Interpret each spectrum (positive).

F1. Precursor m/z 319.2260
strong (>30%): 301.218 [C20H29O2+ loss of H2O] 161.097 [C11H13O+] 159.116 145.102 [C11H13+] 133.101 [C10H13+] 131.085 [C10H11+] 121.103 119.085 [C9H11+] 109.101 [C8H13+] 107.086 [C8H11+] 105.070 [C8H9+] 95.085 [C7H11+] 93.069 [C7H9+] 81.070 [C6H9+]
Result: The ion is C20H31O3+. Confidence 0.99. RT 533 s.

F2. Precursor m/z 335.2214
strong (>30%): 317.224 183.116 [C14H15+] 175.118 157.100 145.101 [C11H13+] 143.084 131.086 [C10H11+] 121.100 [C9H13+] 119.085 [C9H11+] 109.102 107.086 [C8H11+] 105.070 [C8H9+] 95.085 [C7H11+] 81.069 [C6H9+]
Result: The ion is C20H31O4+. Confidence 1.00. RT 536 s.

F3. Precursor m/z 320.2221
strong (>30%): 303.196 [C19H27O3+ loss of NH3] 227.143 [C16H19O+ loss of C3H11NO2] 199.148 [C15H19+] 159.116 157.101 [C12H13+] 145.101 [C11H13+] 143.085 [C11H11+] 131.084 119.085 [C9H11+] 107.085 [C8H11+] 105.070 [C8H9+] 95.085 [C7H11+] 93.069 [C7H9+] 91.054 [C7H7+]
Result: Ion C19H30NO3+, likely [M+NH4]+ of C19H26O3; structure open. Confidence 0.93. RT 541 s.

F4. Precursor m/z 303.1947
strong (>30%): 199.149 [C15H19+] 159.117 [C12H15+] 157.101 [C12H13+] 145.102 [C11H13+] 143.086 [C11H11+] 133.101 [C10H13+] 131.085 [C10H11+] 119.085 [C9H11+] 109.101 [C8H13+] 107.086 [C8H11+] 105.071 [C8H9+] 95.086 [C7H11+] 93.071 [C7H9+] 81.070 [C6H9+]
Result: The ion is C19H27O3+. Confidence 1.00. Possibly an in-source product of F3. RT 543 s.

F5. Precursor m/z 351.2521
strong (>30%): 351.251 [C21H35O4+ precursor] 259.206 [C18H27O+ loss of C3H8O3] 241.196 [C18H25+] 175.147 161.132 [C12H17+] 147.117 [C11H15+] 133.102 [C10H13+] 121.101 [C9H13+] 119.086 [C9H11+] 107.086 [C8H11+] 105.070 [C8H9+] 95.085 [C7H11+] 93.070 [C7H9+] 91.054 [C7H7+]
Result: The ion is C21H35O4+. Confidence 1.00. RT 548 s.

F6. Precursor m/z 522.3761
strong (>30%): 522.381 [C30H52NO6+ precursor]
medium (5-30%): 236.149 [C10H22NO5+] 144.102 [C7H14NO2+]
weak (<5%): 215.191 171.127 145.103 133.102 131.085 [C10H11+] 121.100 119.084 109.105 100.112 [C6H14N+] 93.072 79.053 [C6H7+]
Result: Fragments are those of a lyso-DGTS or lyso-DGTA betaine lipid. Mass fits LDGTS 20:4, C30H51NO6, as [M+H]+. Double-bond position and branching are not determined. RT 550 s.

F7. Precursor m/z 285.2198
strong (>30%): 199.151 145.101 [C11H13+]
medium (5-30%): 285.218 [C20H29O+ precursor] 169.101 [C13H13+] 159.116 [C12H15+] 157.102 [C12H13+] 143.086 [C11H11+] 119.085 [C9H11+] 109.101 [C8H13+] 107.087 105.071 [C8H9+] 95.085 [C7H11+] 93.071 81.069 [C6H9+]
Result: The ion is C20H29O+. Confidence 1.00. RT 552 s.

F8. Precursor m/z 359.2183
strong (>30%): 359.222 [C20H32NaO4+ precursor] 327.192 [C19H28NaO3+ loss of CH4O] 299.198 [C18H28NaO2+ loss of C2H4O2] 285.185 [C19H25O2+ loss of CH7NaO2] 215.105 [C12H16NaO2+]
medium (5-30%): 357.199 342.226 341.217 325.215 257.160 257.151 [C15H22NaO2+] 244.142 [C14H21NaO2+•] 109.102 [C8H13+] 81.071
Result: The ion is C20H32NaO4+. Confidence 0.93. RT 553 s.

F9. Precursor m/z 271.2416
strong (>30%): 271.241 [C20H31+ precursor] 175.150 159.116 147.117 [C11H15+] 145.100 [C11H13+] 135.117 [C10H15+] 133.101 [C10H13+] 121.102 119.086 [C9H11+] 107.086 [C8H11+] 105.069 [C8H9+] 95.086 [C7H11+] 93.070 [C7H9+] 81.070 [C6H9+]
Result: The ion is C20H31+. Confidence 1.00. RT 553 s.

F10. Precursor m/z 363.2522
strong (>30%): 173.132 [C13H17+] 159.117 [C12H15+] 145.101 [C11H13+] 135.117 [C10H15+] 133.101 [C10H13+] 131.084 121.101 [C9H13+] 119.085 [C9H11+] 109.101 [C8H13+] 107.086 [C8H11+] 105.070 [C8H9+] 95.085 [C7H11+] 93.070 [C7H9+] 81.070 [C6H9+]
Result: The ion is C22H35O4+. Confidence 1.00. RT 562 s.

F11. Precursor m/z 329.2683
strong (>30%): 311.257 [C19H35O3+ loss of H2O] 237.221 [C16H29O+ loss of C3H8O3] 219.212 159.120 135.117 [C10H15+] 123.116 [C9H15+] 121.101 [C9H13+] 109.101 [C8H13+] 97.101 [C7H13+] 95.085 [C7H11+] 93.070 [C7H9+] 83.086 [C6H11+] 81.070 [C6H9+]
medium (5-30%): 107.085 [C8H11+]
Result: Ion C19H37O4+, likely [M+H]+ of C19H36O4; structure open. Class: Glycerolipids. Confidence 0.94. RT 565 s.

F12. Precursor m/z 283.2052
strong (>30%): 283.207 [C20H27O+ precursor] 197.133 [C15H17+ loss of C5H10O] 157.101 [C12H13+]
medium (5-30%): 211.149 [C16H19+ loss of C4H8O] 198.137 182.109 [C14H14+•] 169.101 [C13H13+] 167.085 [C13H11+] 156.093 [C12H12+•] 155.085 [C12H11+] 145.101 [C11H13+] 143.085 [C11H11+] 142.077 [C11H10+•] 105.071 [C8H9+]
Result: The ion is C20H27O+. Class: Prenol lipids. Confidence 0.99. RT 580 s.

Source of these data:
Species: Dictyotales
MS platform: UHPLC-ESI-MS qTof
Preparation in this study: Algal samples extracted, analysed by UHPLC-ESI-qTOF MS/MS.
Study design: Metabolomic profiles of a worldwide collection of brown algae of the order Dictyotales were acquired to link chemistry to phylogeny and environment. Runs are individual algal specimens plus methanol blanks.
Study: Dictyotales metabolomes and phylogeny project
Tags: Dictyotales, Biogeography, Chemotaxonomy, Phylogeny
